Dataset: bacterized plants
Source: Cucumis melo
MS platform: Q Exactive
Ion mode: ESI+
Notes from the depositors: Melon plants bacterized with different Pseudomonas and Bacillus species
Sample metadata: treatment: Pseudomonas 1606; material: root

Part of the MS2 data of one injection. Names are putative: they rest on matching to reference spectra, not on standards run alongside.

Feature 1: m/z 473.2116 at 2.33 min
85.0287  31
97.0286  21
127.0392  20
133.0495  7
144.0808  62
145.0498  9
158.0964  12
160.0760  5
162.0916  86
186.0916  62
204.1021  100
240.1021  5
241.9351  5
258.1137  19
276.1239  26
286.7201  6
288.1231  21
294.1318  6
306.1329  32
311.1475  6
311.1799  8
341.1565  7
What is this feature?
Ion C21H33N2O10+, likely [M+NH4]+ of C21H29NO10; structure open. Confidence 0.96.
Peak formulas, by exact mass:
- 341.1565: C12H25N2O9+
- 311.1799: C12H27N2O7+
- 306.1329: C16H20NO5+
- 276.1239: C15H18NO4+
- 258.1137: C15H16NO3+
- 240.1021: C15H14NO2+
- 204.1021: C12H14NO2+
- 186.0916: C12H12NO+
- 162.0916: C10H12NO+
- 160.0760: C10H10NO+
- 158.0964: C11H12N+
- 145.0498: C6H9O4+
- 144.0808: C10H10N+
- 133.0495: C5H9O4+
- 127.0392: C6H7O3+
- 97.0286: C5H5O2+
- 85.0287: C4H5O2+

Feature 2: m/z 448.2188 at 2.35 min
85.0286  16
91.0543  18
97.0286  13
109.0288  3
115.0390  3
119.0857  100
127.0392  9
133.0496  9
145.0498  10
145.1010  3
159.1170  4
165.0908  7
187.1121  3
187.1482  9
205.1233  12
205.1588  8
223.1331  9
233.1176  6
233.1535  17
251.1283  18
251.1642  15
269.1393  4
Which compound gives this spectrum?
Ion C20H34NO10+, likely [M+NH4]+ of C20H30O10; structure open. Confidence 0.94.
Peak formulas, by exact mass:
- 269.1393: C14H21O5+
- 251.1642: C15H23O3+
- 251.1283: C14H19O4+
- 233.1535: C15H21O2+
- 233.1176: C14H17O3+
- 223.1331: C13H19O3+
- 205.1588: C14H21O+
- 205.1233: C13H17O2+
- 187.1482: C14H19+
- 165.0908: C10H13O2+
- 145.0498: C6H9O4+
- 133.0496: C5H9O4+
- 127.0392: C6H7O3+
- 119.0857: C9H11+
- 97.0286: C5H5O2+
- 91.0543: C7H7+
- 85.0286: C4H5O2+

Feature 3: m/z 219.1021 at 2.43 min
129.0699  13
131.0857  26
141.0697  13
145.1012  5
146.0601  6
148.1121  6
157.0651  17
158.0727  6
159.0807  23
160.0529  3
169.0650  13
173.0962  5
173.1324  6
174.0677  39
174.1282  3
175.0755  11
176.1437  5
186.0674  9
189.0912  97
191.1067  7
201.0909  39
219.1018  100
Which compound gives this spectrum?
The ion is C13H15O3+. Confidence 1.00.
Peak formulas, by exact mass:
- 219.1018: C13H15O3+ precursor
- 201.0909: C13H13O2+ (loss of H2O)
- 191.1067: C12H15O2+ (loss of CO)
- 189.0912: C12H13O2+ (loss of CH2O)
- 175.0755: C11H11O2+ (loss of C2H4O)
- 174.0677: C11H10O2+•
- 173.0962: C12H13O+ (loss of CH2O2)
- 169.0650: C12H9O+ (loss of CH6O2)
- 159.0807: C11H11O+ (loss of C2H4O2)
- 157.0651: C11H9O+ (loss of C2H6O2)
- 145.1012: C11H13+ (loss of C2H2O3)
- 141.0697: C11H9+ (loss of C2H6O3)
- 131.0857: C10H11+ (loss of C3H4O3)
- 129.0699: C10H9+ (loss of C3H6O3)

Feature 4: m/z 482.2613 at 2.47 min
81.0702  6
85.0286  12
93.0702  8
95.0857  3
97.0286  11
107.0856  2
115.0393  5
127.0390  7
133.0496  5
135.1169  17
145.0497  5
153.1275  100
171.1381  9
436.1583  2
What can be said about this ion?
Ion C21H40NO11+, likely [M+NH4]+ of C21H36O11; structure open. Confidence 0.95.
Chance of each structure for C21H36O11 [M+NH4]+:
- C=CC1(C)CCC(C(C)(C)OC2OC(COC3OCC(O)(CO)C3O)C(O)C(O)C2O)O1 13%
- CC1(C)C2CCC(O)(COC3OC(COC4OCC(O)(CO)C4O)C(O)C(O)C3O)C1C2 4%
- CC1(C)OC2(C)CCC1CC2OC1OC(COC2OCC(O)(CO)C2O)C(O)C(O)C1O 4%
- Linalool oxide D 3-[apiosyl-(1->6)-glucoside], C=CC1(C)CCC(OC2OC(COC3OCC(O)(CO)C3O)C(O)C(O)C2O)C(C)(C)O1 4%
- other 75%
Peak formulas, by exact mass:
- 171.1381: C10H19O2+
- 153.1275: C10H17O+
- 145.0497: C6H9O4+
- 135.1169: C10H15+
- 133.0496: C5H9O4+
- 127.0390: C6H7O3+
- 115.0393: C5H7O3+
- 97.0286: C5H5O2+
- 93.0702: C7H9+
- 85.0286: C4H5O2+
- 81.0702: C6H9+

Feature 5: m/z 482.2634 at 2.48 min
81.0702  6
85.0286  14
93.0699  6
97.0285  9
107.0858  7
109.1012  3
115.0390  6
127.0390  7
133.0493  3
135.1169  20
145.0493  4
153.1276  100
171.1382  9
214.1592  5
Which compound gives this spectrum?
Ion C21H40NO11+, likely [M+NH4]+ of C21H36O11; structure open. Confidence 0.95.
Chance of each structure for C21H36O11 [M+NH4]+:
- C=CC1(C)CCC(C(C)(C)OC2OC(COC3OCC(O)(CO)C3O)C(O)C(O)C2O)O1 13%
- CC1(C)C2CCC(O)(COC3OC(COC4OCC(O)(CO)C4O)C(O)C(O)C3O)C1C2 4%
- CC1(C)OC2(C)CCC1CC2OC1OC(COC2OCC(O)(CO)C2O)C(O)C(O)C1O 4%
- Linalool oxide D 3-[apiosyl-(1->6)-glucoside], C=CC1(C)CCC(OC2OC(COC3OCC(O)(CO)C3O)C(O)C(O)C2O)C(C)(C)O1 4%
- other 75%
Peak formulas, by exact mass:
- 214.1592: C15H20N+
- 171.1382: C10H19O2+
- 153.1276: C10H17O+
- 145.0493: C6H9O4+
- 135.1169: C10H15+
- 127.0390: C6H7O3+
- 115.0390: C5H7O3+
- 107.0858: C8H11+
- 97.0285: C5H5O2+
- 93.0699: C7H9+
- 85.0286: C4H5O2+
- 81.0702: C6H9+

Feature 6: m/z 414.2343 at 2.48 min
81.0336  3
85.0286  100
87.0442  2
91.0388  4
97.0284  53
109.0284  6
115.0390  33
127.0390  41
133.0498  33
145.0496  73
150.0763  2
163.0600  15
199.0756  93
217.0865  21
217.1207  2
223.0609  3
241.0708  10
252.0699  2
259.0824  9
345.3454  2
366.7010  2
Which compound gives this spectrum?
Ion C17H36NO10+, likely [M+NH4]+ of C17H32O10; structure open. Likely class: Fatty Acyls. Confidence 0.99.
Peak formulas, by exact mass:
- 217.0865: C13H13O3+
- 199.0756: C13H11O2+
- 163.0600: C6H11O5+
- 145.0496: C6H9O4+
- 133.0498: C5H9O4+
- 127.0390: C6H7O3+
- 115.0390: C5H7O3+
- 109.0284: C6H5O2+
- 97.0284: C5H5O2+
- 85.0286: C4H5O2+

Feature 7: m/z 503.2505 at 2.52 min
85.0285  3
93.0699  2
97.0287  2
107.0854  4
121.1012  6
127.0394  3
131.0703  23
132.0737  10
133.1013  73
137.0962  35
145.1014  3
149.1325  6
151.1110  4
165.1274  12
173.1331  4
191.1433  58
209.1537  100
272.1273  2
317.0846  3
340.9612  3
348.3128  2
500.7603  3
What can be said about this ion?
Ion C24H39O11+, likely [M+H]+ of C24H38O11; structure open. Confidence 0.96.
Chance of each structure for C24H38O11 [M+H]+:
- Eriojaposide A, CC1=CC(=O)CC(C)(C)C1C=CC(C)OC1OC(COC2OCC(O)C(O)C2O)C(O)C(O)C1O 27%
- CC1=CC(=O)CC(C)(C)C1C=CC(C)OC1OC(COC2OC(CO)C(O)C2O)C(O)C(O)C1O 10%
- 3-Oxo-alpha-ionol 9-[apiosyl-(1->6)-glucoside], CC1=CC(=O)CC(C)(C)C1C=CC(C)OC1OC(COC2OCC(O)(CO)C2O)C(O)C(O)C1O 8%
- other 55%
Peak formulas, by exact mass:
- 209.1537: C13H21O2+
- 191.1433: C13H19O+
- 165.1274: C11H17O+
- 149.1325: C11H17+
- 137.0962: C9H13O+
- 133.1013: C10H13+
- 131.0703: C6H11O3+
- 121.1012: C9H13+

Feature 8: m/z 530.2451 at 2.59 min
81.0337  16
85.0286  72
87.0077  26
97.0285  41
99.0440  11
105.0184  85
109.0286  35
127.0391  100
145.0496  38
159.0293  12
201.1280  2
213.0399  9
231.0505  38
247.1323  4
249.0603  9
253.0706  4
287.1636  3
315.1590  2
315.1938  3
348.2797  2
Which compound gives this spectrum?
Ion C21H40NO14+, likely [M+NH4]+ of C21H36O14; structure open. Confidence 0.96.
Peak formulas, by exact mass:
- 249.0603: C9H13O8+
- 231.0505: C9H11O7+
- 213.0399: C9H9O6+
- 159.0293: C6H7O5+
- 145.0496: C6H9O4+
- 127.0391: C6H7O3+
- 109.0286: C6H5O2+
- 105.0184: C3H5O4+
- 99.0440: C5H7O2+
- 97.0285: C5H5O2+
- 87.0077: C3H3O3+
- 85.0286: C4H5O2+
- 81.0337: C5H5O+

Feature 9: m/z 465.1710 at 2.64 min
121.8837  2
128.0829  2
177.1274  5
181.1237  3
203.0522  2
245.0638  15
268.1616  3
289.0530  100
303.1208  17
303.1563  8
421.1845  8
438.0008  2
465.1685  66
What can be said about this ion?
Unassigned.

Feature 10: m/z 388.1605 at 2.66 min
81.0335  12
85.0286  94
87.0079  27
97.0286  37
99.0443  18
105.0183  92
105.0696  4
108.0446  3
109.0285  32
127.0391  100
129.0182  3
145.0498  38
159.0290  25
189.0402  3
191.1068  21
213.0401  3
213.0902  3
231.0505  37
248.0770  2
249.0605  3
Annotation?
Ion C17H26NO9+, likely [M+NH4]+ of C17H22O9; structure open. Likely class: Organooxygen compounds. Confidence 0.99.
Chance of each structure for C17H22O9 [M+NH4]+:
- O=C(O)CC(=O)OCC1OC(OCCc2ccccc2)C(O)C(O)C1O (in silico) 15%
- other 85%
Peak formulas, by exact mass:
- 231.0505: C9H11O7+
- 191.1068: C12H15O2+
- 159.0290: C6H7O5+
- 145.0498: C6H9O4+
- 127.0391: C6H7O3+
- 109.0285: C6H5O2+
- 105.0183: C3H5O4+
- 99.0443: C5H7O2+
- 97.0286: C5H5O2+
- 87.0079: C3H3O3+
- 85.0286: C4H5O2+
- 81.0335: C5H5O+

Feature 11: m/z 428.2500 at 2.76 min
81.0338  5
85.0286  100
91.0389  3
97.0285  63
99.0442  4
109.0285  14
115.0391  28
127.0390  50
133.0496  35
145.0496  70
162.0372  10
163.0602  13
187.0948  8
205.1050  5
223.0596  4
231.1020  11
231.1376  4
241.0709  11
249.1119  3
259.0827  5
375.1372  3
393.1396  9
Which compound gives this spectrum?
Ion C18H38NO10+, likely [M+NH4]+ of C18H34O10; structure open. Likely class: Fatty Acyls. Confidence 0.98.
Peak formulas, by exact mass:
- 231.1376: C15H19O2+
- 231.1020: C14H15O3+
- 223.0596: C11H11O5+
- 163.0602: C6H11O5+
- 145.0496: C6H9O4+
- 133.0496: C5H9O4+
- 127.0390: C6H7O3+
- 115.0391: C5H7O3+
- 109.0285: C6H5O2+
- 97.0285: C5H5O2+
- 85.0286: C4H5O2+
- 81.0338: C5H5O+

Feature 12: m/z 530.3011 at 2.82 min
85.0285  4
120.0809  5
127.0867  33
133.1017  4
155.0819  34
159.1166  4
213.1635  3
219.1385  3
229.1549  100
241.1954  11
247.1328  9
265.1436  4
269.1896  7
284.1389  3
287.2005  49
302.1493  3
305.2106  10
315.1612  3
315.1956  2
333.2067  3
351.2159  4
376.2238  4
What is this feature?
No annotation.

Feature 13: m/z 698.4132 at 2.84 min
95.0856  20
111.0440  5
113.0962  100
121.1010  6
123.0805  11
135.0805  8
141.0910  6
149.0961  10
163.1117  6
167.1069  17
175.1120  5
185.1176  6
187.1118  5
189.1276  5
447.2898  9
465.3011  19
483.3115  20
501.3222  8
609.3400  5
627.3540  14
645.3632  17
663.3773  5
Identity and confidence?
Ion C36H60NO12+, likely [M+NH4]+ of C36H56O12; structure open. Confidence 0.95.
Chance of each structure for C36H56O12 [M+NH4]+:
- CC(C)(O)CCC(=O)C(C)(O)C1C(O)CC2(C)C3CC=C4C(CC(OC5OC(CO)C(O)C(O)C5O)C(=O)C4(C)C)C3(C)C(=O)CC12C 13%
- other 87%
Peak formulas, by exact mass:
- 663.3773: C36H55O11+ (loss of H2O + NH3)
- 645.3632: C36H53O10+ (loss of 2 H2O + NH3)
- 627.3540: C36H51O9+ (loss of H9NO3)
- 609.3400: C36H49O8+ (loss of H11NO4)
- 501.3222: C30H45O6+
- 189.1276: C13H17O+
- 187.1118: C13H15O+
- 185.1176: C10H17O3+
- 175.1120: C12H15O+
- 167.1069: C10H15O2+
- 163.1117: C11H15O+
- 149.0961: C10H13O+
- 141.0910: C8H13O2+
- 135.0805: C9H11O+
- 123.0805: C8H11O+
- 121.1010: C9H13+
- 113.0962: C7H13O+
- 111.0440: C6H7O2+
- 95.0856: C7H11+

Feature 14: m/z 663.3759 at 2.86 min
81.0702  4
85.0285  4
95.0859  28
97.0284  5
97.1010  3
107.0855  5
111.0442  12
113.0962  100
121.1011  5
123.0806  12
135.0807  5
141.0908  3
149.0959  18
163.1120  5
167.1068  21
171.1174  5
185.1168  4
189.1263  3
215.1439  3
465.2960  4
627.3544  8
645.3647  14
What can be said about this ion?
The ion is C36H55O11+. Confidence 0.99.
Peak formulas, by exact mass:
- 645.3647: C36H53O10+ (loss of H2O)
- 627.3544: C36H51O9+ (loss of 2 H2O)
- 185.1168: C10H17O3+
- 171.1174: C13H15+
- 167.1068: C10H15O2+
- 163.1120: C11H15O+
- 149.0959: C10H13O+
- 135.0807: C9H11O+
- 123.0806: C8H11O+
- 121.1011: C9H13+
- 113.0962: C7H13O+
- 111.0442: C6H7O2+
- 107.0855: C8H11+
- 97.0284: C5H5O2+
- 95.0859: C7H11+

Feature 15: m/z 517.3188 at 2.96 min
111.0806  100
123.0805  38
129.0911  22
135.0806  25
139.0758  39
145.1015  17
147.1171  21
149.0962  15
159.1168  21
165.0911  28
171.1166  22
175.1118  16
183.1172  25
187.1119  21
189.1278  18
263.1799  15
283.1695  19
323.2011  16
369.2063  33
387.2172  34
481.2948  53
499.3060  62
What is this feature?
Level 3: C30H44O7 | [M+H]+ | Cucurbitacin D or isomer | CC(C)(O)C=CC(=O)C(C)(O)C1C(O)CC2(C)C3CC=C4C(CC(O)C(=O)C4(C)C)C3(C)C(=O)CC12C Alternative with the same formula: 3-Epi-Isocucurbitacin D (CC(C)(O)C=CC(=O)C(C)(O)C1C(O)CC2(C)C3CC=C4C(CC(=O)C(O)C4(C)C)C3(C)C(=O)CC12C).
Peak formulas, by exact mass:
- 499.3060: C30H43O6+ (loss of H2O)
- 481.2948: C30H41O5+ (loss of 2 H2O)
- 387.2172: C23H31O5+
- 369.2063: C23H29O4+
- 189.1278: C13H17O+
- 187.1119: C13H15O+
- 175.1118: C12H15O+
- 171.1166: C13H15+
- 165.0911: C10H13O2+
- 159.1168: C12H15+
- 149.0962: C10H13O+
- 147.1171: C11H15+
- 145.1015: C11H13+
- 139.0758: C8H11O2+
- 135.0806: C9H11O+
- 123.0805: C8H11O+
- 111.0806: C7H11O+

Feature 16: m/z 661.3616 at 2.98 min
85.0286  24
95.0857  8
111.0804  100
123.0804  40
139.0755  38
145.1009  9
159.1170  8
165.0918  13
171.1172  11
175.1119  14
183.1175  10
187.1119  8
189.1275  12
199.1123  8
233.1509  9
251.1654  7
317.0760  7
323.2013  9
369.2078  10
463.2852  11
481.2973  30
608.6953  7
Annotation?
The ion is C36H53O11+. Confidence 1.00.
Peak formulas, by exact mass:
- 481.2973: C30H41O5+
- 463.2852: C30H39O4+
- 369.2078: C23H29O4+
- 323.2013: C22H27O2+
- 251.1654: C15H23O3+
- 199.1123: C14H15O+
- 189.1275: C13H17O+
- 187.1119: C13H15O+
- 183.1175: C14H15+
- 175.1119: C12H15O+
- 171.1172: C13H15+
- 165.0918: C10H13O2+
- 159.1170: C12H15+
- 145.1009: C11H13+
- 139.0755: C8H11O2+
- 123.0804: C8H11O+
- 111.0804: C7H11O+
- 95.0857: C7H11+
- 85.0286: C4H5O2+

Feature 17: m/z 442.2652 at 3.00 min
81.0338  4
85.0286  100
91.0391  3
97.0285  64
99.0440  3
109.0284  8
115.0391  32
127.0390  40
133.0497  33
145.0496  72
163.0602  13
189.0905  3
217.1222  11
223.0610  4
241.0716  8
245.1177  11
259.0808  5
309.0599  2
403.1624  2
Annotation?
[M+NH4]+ of C19H36O10: CCCCCCCCOC1OC(COC2OCC(O)C(O)C2O)C(O)C(O)C1O, or an isomer much like it. Confidence 0.95.
Chance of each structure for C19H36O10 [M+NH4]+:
- CCCCCCCCOC1OC(COC2OCC(O)C(O)C2O)C(O)C(O)C1O 14%
- other 86%
Peak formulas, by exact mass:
- 241.0716: C11H13O6+
- 217.1222: C14H17O2+
- 163.0602: C6H11O5+
- 145.0496: C6H9O4+
- 133.0497: C5H9O4+
- 127.0390: C6H7O3+
- 115.0391: C5H7O3+
- 109.0284: C6H5O2+
- 97.0285: C5H5O2+
- 85.0286: C4H5O2+

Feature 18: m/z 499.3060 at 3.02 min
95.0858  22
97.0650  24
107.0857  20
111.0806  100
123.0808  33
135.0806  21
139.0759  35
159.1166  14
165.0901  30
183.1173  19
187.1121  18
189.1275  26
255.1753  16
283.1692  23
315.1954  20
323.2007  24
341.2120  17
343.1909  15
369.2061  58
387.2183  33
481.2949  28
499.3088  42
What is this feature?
The ion is C30H43O6+. Likely class: Steroids and steroid derivatives. Confidence 1.00.
Peak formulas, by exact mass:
- 499.3088: C30H43O6+ precursor
- 481.2949: C30H41O5+ (loss of H2O)
- 387.2183: C23H31O5+
- 369.2061: C23H29O4+
- 343.1909: C21H27O4+
- 341.2120: C22H29O3+
- 323.2007: C22H27O2+
- 315.1954: C20H27O3+
- 283.1692: C19H23O2+
- 255.1753: C18H23O+
- 189.1275: C13H17O+
- 187.1121: C13H15O+
- 183.1173: C14H15+
- 165.0901: C10H13O2+
- 159.1166: C12H15+
- 139.0759: C8H11O2+
- 135.0806: C9H11O+
- 123.0808: C8H11O+
- 111.0806: C7H11O+
- 107.0857: C8H11+
- 97.0650: C6H9O+
- 95.0858: C7H11+

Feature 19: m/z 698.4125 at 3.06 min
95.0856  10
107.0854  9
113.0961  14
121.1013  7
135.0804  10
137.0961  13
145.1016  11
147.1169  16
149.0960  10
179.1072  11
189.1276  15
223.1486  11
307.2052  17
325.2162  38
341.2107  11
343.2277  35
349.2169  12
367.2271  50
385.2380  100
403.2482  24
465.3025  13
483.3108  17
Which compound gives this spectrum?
Ion C36H60NO12+, likely [M+NH4]+ of C36H56O12; structure open. Confidence 1.00.
Chance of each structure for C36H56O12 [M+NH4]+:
- CC(C)(O)C=CC(O)C(C)(O)C1C(O)CC2(C)C3CC=C4C(CC(OC5OC(CO)C(O)C(O)C5O)C(=O)C4(C)C)C3(C)C(=O)CC12C (in silico) 11%
- CC1(C)C(=O)C(OC2OC(CO)C(O)C(O)C2O)CC2C1=CCC1C2(C)C(=O)CC2(C)C(C3(C)OC(C(C)(C)O)CC3O)C(O)CC12C 6%
- CC(=CC1CC(C)(O)C2C(CC3(C)C4C(O)C=C5C(CC(OC6OC(CO)C(O)C(O)C6O)C(O)C5(C)C)C4(C)C(=O)CC23C)O1)CO 4%
- other 79%
Peak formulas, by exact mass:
- 403.2482: C24H35O5+
- 385.2380: C24H33O4+
- 367.2271: C24H31O3+
- 349.2169: C24H29O2+
- 343.2277: C22H31O3+
- 341.2107: C22H29O3+
- 325.2162: C22H29O2+
- 307.2052: C22H27O+
- 223.1486: C17H19+
- 189.1276: C13H17O+
- 179.1072: C11H15O2+
- 149.0960: C10H13O+
- 147.1169: C11H15+
- 145.1016: C11H13+
- 137.0961: C9H13O+
- 135.0804: C9H11O+
- 121.1013: C9H13+
- 113.0961: C7H13O+
- 107.0854: C8H11+
- 95.0856: C7H11+

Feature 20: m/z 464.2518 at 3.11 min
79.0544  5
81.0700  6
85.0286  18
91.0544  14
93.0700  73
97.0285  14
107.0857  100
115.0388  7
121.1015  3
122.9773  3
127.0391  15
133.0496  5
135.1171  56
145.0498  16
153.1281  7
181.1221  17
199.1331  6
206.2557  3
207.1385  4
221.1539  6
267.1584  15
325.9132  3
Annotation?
Level 3: C21H34O10 | [M+NH4]+ | CC1(C)C2CC=C(COC3OC(COC4OCC(O)(CO)C4O)C(O)C(O)C3O)C1C2 or isomer Alternative with the same formula: [(1S,5R)-6,6-Dimethylbicyclo[3.1.1]hept-2-en-2-yl]methyl 6-O-alpha-L-arabinopyranosyl-beta-D-glucopyranoside (CC1(C)C2CC=C(COC3OC(COC4OCC(O)C(O)C4O)C(O)C(O)C3O)C1C2).
Peak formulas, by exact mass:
- 267.1584: C15H23O4+
- 153.1281: C10H17O+
- 145.0498: C6H9O4+
- 135.1171: C10H15+
- 133.0496: C5H9O4+
- 127.0391: C6H7O3+
- 115.0388: C5H7O3+
- 107.0857: C8H11+
- 97.0285: C5H5O2+
- 93.0700: C7H9+
- 91.0544: C7H7+
- 85.0286: C4H5O2+
- 79.0544: C6H7+

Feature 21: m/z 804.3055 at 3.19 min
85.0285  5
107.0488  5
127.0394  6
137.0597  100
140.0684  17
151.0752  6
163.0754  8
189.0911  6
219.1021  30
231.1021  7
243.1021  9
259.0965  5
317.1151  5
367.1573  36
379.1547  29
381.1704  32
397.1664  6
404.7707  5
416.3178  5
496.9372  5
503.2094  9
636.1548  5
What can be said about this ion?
Unassigned.

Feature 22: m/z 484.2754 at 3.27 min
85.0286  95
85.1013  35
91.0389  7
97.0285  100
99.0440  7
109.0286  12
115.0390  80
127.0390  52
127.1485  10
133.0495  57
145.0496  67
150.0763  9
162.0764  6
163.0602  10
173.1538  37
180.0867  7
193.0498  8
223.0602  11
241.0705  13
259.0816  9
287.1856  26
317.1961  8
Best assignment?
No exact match. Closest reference: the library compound, CC1(C)C2CCC(COC3OC(COC4OCC(O)(CO)C4O)C(O)C(O)C3O)C1C2 ([M+NH4]+ 466.2647), shifted by +18.0106 (+H2O). Ion formula C21H42NO11+. The link is tentative.
Peak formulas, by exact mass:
- 317.1961: C16H29O6+
- 287.1856: C15H27O5+
- 259.0816: C11H15O7+
- 241.0705: C11H13O6+
- 193.0498: C10H9O4+
- 163.0602: C6H11O5+
- 150.0763: C5H12NO4+
- 145.0496: C6H9O4+
- 133.0495: C5H9O4+
- 127.0390: C6H7O3+
- 115.0390: C5H7O3+
- 109.0286: C6H5O2+
- 99.0440: C5H7O2+
- 97.0285: C5H5O2+
- 91.0389: C3H7O3+
- 85.0286: C4H5O2+

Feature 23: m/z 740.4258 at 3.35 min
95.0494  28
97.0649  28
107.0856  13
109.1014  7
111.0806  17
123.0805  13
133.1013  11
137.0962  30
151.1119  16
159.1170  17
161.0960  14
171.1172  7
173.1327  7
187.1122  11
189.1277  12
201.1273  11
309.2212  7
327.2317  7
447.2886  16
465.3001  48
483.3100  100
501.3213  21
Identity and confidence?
Ion C38H62NO13+, likely [M+NH4]+ of C38H58O13; structure open. Likely class: Steroids and steroid derivatives. Confidence 0.98.
Chance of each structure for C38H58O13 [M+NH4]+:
- CC(=O)OC(C)(C)C=CC(=O)C(C)(O)C1C(O)CC2(C)C3CC=C4C(CC(OC5OC(CO)C(O)C(O)C5O)C(O)C4(C)C)C3(C)C(=O)CC12C 20%
- other 80%
Peak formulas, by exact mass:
- 501.3213: C30H45O6+
- 483.3100: C30H43O5+
- 327.2317: C22H31O2+
- 309.2212: C22H29O+
- 201.1273: C14H17O+
- 189.1277: C13H17O+
- 187.1122: C13H15O+
- 173.1327: C13H17+
- 171.1172: C13H15+
- 161.0960: C11H13O+
- 159.1170: C12H15+
- 151.1119: C10H15O+
- 137.0962: C9H13O+
- 133.1013: C10H13+
- 123.0805: C8H11O+
- 111.0806: C7H11O+
- 109.1014: C8H13+
- 107.0856: C8H11+
- 97.0649: C6H9O+
- 95.0494: C6H7O+

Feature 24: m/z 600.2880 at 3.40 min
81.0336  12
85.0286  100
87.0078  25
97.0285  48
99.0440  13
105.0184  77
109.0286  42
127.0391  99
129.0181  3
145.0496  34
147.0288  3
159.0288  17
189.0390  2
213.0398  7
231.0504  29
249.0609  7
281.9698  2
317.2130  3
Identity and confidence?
Ion C25H46NO15+, likely [M+NH4]+ of C25H42O15; structure open. Confidence 0.99.
Peak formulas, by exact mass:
- 249.0609: C9H13O8+
- 231.0504: C9H11O7+
- 213.0398: C9H9O6+
- 159.0288: C6H7O5+
- 145.0496: C6H9O4+
- 127.0391: C6H7O3+
- 109.0286: C6H5O2+
- 105.0184: C3H5O4+
- 99.0440: C5H7O2+
- 97.0285: C5H5O2+
- 87.0078: C3H3O3+
- 85.0286: C4H5O2+
- 81.0336: C5H5O+

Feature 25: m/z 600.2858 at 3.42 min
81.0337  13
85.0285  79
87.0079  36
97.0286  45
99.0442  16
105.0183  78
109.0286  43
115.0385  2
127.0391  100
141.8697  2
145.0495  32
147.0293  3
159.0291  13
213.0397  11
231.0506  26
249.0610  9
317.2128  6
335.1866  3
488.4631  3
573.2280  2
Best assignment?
Ion C25H46NO15+, likely [M+NH4]+ of C25H42O15; structure open. Confidence 0.96.
Peak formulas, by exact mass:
- 317.2128: C20H29O3+
- 249.0610: C9H13O8+
- 231.0506: C9H11O7+
- 213.0397: C9H9O6+
- 159.0291: C6H7O5+
- 145.0495: C6H9O4+
- 127.0391: C6H7O3+
- 109.0286: C6H5O2+
- 105.0183: C3H5O4+
- 99.0442: C5H7O2+
- 97.0286: C5H5O2+
- 87.0079: C3H3O3+
- 85.0285: C4H5O2+
- 81.0337: C5H5O+
